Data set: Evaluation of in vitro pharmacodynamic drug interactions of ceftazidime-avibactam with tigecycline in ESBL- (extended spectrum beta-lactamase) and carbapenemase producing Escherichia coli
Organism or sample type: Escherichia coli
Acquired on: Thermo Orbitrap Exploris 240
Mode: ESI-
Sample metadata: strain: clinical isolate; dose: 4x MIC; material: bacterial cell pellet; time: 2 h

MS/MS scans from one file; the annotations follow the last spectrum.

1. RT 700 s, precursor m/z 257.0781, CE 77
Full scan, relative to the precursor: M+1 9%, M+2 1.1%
55.0348 58
72.0889 64
82.0301 218 C4H4NO-
84.0457 69 C4H6NO-
109.0413 66 C5H5N2O-
109.0775 91 C6H9N2-
113.0724 62 C5H9N2O-
127.0519 250 C5H7N2O2-
128.0356 999 C5H6NO3-
169.0986 218 C8H13N2O2- (loss of C2O4)
213.0885 183 C9H13N2O4- (loss of CO2)
239.0669 148 C10H11N2O5- (loss of H2O)
2. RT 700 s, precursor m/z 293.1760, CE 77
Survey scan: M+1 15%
66.9266 106
71.0141 138 C3H3O2-
94.0187 98
129.9290 94
220.1475 467 C14H20O2-•
221.1550 999 C14H21O2- (loss of C3H4O2)
236.1056 612 C13H16O4-•
3. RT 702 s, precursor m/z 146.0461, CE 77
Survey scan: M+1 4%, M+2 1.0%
72.0435 21
80.0810 23
100.9341 27
102.0562 999 C4H8NO2- (loss of CO2)
118.8718 22
128.0356 447 C5H6NO3- (loss of H2O)
146.0462 281 precursor
4. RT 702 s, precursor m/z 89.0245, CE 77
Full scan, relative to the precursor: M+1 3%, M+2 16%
41.0035 105 C2HO- (loss of CH4O2)
43.0191 296 C2H3O- (loss of CH2O2)
45.9571 63
81.8764 80
89.0246 999 precursor
5. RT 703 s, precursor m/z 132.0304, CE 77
62.9674 119
71.0139 288 C3H3O2- (loss of CH3NO2)
88.0406 999 C3H6NO2- (loss of CO2)
96.1055 124
115.0043 339 C4H3O4- (loss of NH3)
132.0307 532 precursor
6. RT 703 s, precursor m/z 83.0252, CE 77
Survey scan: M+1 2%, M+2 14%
40.0193 50 C2H2N- (loss of HNCO)
41.0146 339
56.9531 49
83.0252 999 precursor
7. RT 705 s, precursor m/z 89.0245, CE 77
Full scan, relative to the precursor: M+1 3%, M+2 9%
41.0034 116 C2HO- (loss of CH4O2)
43.0191 483 C2H3O- (loss of CH2O2)
63.9572 71
89.0247 999 precursor
8. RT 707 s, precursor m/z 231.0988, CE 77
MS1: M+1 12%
71.0141 130 C3H3O2-
88.0405 134 C3H6NO2-
115.0038 287 C4H3O4-
115.0879 999 C5H11N2O-
116.0720 244 C5H10NO2-
187.1095 327 C8H15N2O3- (loss of CO2)
189.9873 112
231.1002 242 precursor
9. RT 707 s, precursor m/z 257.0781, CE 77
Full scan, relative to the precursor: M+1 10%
70.0603 60
82.0300 185 C4H4NO-
84.0460 91 C4H6NO-
109.0776 83 C6H9N2-
127.0518 169 C5H7N2O2-
128.0355 999 C5H6NO3-
155.1320 54
169.0986 178 C8H13N2O2- (loss of C2O4)
195.0788 73
213.0890 159 C9H13N2O4- (loss of CO2)
239.0679 260 C10H11N2O5- (loss of H2O)
257.0793 100 precursor
10. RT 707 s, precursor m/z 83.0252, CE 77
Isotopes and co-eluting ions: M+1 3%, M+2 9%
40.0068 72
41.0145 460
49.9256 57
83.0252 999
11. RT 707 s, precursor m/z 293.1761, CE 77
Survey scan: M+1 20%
71.0141 90 C3H3O2-
75.0141 90
123.0886 97
220.1477 545 C14H20O2-•
221.1549 999 C14H21O2- (loss of C3H4O2)
236.1062 555 C13H16O4-•
274.8831 90
12. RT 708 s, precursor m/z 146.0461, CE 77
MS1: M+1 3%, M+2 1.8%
61.9886 107
102.0562 999 C4H8NO2- (loss of CO2)
128.0357 340 C5H6NO3- (loss of H2O)
146.0466 232 precursor
13. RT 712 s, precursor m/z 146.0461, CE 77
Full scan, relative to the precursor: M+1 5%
61.9885 281
93.9218 112
102.0563 999 C4H8NO2- (loss of CO2)
128.0358 382 C5H6NO3- (loss of H2O)
146.0465 272 precursor
14. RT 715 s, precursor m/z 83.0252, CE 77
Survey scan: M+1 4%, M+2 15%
40.0067 66
41.0146 392
68.0016 49 C2N2O-•
80.0345 44
83.0252 999 precursor
15. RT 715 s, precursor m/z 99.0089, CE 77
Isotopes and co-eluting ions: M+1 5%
50.9833 110
55.0190 762 C3H3O- (loss of CO2)
94.1213 109
99.0088 999 precursor
16. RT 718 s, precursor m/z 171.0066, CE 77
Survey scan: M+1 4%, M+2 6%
53.0682 39
78.9592 999 O3P- (loss of C3H8O3)
96.9694 52 H2O4P- (loss of C3H6O2)
147.8694 37
171.0064 98 precursor
17. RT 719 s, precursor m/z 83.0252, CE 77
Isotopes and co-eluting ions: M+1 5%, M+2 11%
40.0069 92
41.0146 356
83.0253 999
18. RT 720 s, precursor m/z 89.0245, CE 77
43.0189 419 C2H3O- (loss of CH2O2)
53.9644 65
65.9530 74
71.0882 78
89.0245 999 precursor
19. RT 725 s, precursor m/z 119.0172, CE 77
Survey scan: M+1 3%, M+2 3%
59.9675 79
60.9754 149 CHOS- (loss of C3H6O)
73.0299 45 C3H5O2- (loss of CH2S)
76.9702 627 CHO2S- (loss of C3H6)
101.0067 75 C4H5OS- (loss of H2O)
119.0169 999 precursor
20. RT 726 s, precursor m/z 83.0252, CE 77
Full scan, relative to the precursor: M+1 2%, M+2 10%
40.0068 112
41.0145 404
41.9987 60 CNO- (loss of C2H3N)
68.0018 68 C2N2O-•
83.0253 999 precursor

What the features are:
1 (257.0781): Composition C10H13N2O6-; not identified further. Class: Carboxylic acids and derivatives.
2 (293.1760): Composition C17H25O4-; not identified further. Confidence 1.00.
3 (146.0461): C5H9NO4, seen as [M-H]-; assigned to glutamic acid, NC(CCC(=O)O)C(=O)O.
Structure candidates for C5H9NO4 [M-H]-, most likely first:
glutamic acid, NC(CCC(=O)O)C(=O)O 0.94
other 0.06
4 (89.0245): Composition C3H5O3-; not identified further.
5 (132.0304): C4H7NO4, seen as [M-H]-; assigned to Aspartic acid, NC(CC(=O)O)C(=O)O.
Structure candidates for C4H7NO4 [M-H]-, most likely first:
Aspartic acid, NC(CC(=O)O)C(=O)O 0.96
other 0.04
6 (83.0252): Composition C3H3N2O-; not identified further. Confidence 1.00.
Structure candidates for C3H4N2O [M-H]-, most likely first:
1,3-Dihydroimidazol-2-one, O=c1[nH]cc[nH]1 0.28
Cyanoacetamide, N#CCC(N)=O 0.05
4H-1,3-oxazol-5-imine, N=C1CN=CO1 0.04
other 0.63
7 (89.0245): Composition C3H5O3-; not identified further.
8 (231.0988): Composition C9H15N2O5-; not identified further. Class: Carboxylic acids and derivatives.
9 (257.0781): Composition C10H13N2O6-; not identified further. Class: Carboxylic acids and derivatives.
10 (83.0252): Composition C3H3N2O-; not identified further. Confidence 1.00.
Structure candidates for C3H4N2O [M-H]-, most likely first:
1,3-Dihydroimidazol-2-one, O=c1[nH]cc[nH]1 0.28
4H-1,3-oxazol-5-imine, N=C1CN=CO1 0.04
Cyanoacetamide, N#CCC(N)=O 0.03
other 0.65
11 (293.1761): Formula only (level 4): ion C17H25O4-; adduct uncertain.
12 (146.0461): Composition C5H8NO4-; not identified further. Class: Carboxylic acids and derivatives.
13 (146.0461): Composition C5H8NO4-; not identified further. Class: Carboxylic acids and derivatives. Confidence 1.00.
14 (83.0252): Likely formula C3H4N2O ([M-H]-, ion C3H3N2O-).
Structure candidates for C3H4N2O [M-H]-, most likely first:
N-cyanoacetamide, CC(=O)NC#N 0.43
other 0.57
15 (99.0089): Likely formula C4H4O3 ([M-H]-, ion C4H3O3-).
Structure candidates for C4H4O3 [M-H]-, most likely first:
Succinic anhydride, O=C1CCC(=O)O1 0.08
2-hydroxybuta-2,3-dienoic acid, C=C=C(O)C(=O)O 0.07
4-oxobut-3-enoic acid, O=C=CCC(=O)O 0.03
other 0.82
16 (171.0066): Likely formula C3H9O6P ([M-H]-, ion C3H8O6P-). Confidence 0.99.
Structure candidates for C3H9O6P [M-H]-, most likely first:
Glycerol 3-phosphate, O=P(O)(O)OCC(O)CO 0.41
Glycerol 2-phosphate, O=P(O)(O)OC(CO)CO 0.15
1,1-dihydroxypropan-2-yl dihydrogen phosphate, CC(OP(=O)(O)O)C(O)O 0.07
other 0.37
17 (83.0252): Likely formula C3H4N2O ([M-H]-, ion C3H3N2O-).
Structure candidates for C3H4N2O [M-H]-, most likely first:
N-cyanoacetamide, CC(=O)NC#N 0.45
other 0.55
18 (89.0245): Composition C3H5O3-; not identified further. Confidence 1.00.
19 (119.0172): Tentative composition C4H7O2S-. Class: Sulfonyls. Confidence 0.51.
20 (83.0252): Likely formula C3H4N2O ([M-H]-, ion C3H3N2O-). Confidence 0.99.
Structure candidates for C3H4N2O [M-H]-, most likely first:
N-cyanoacetamide, CC(=O)NC#N 0.43
other 0.57
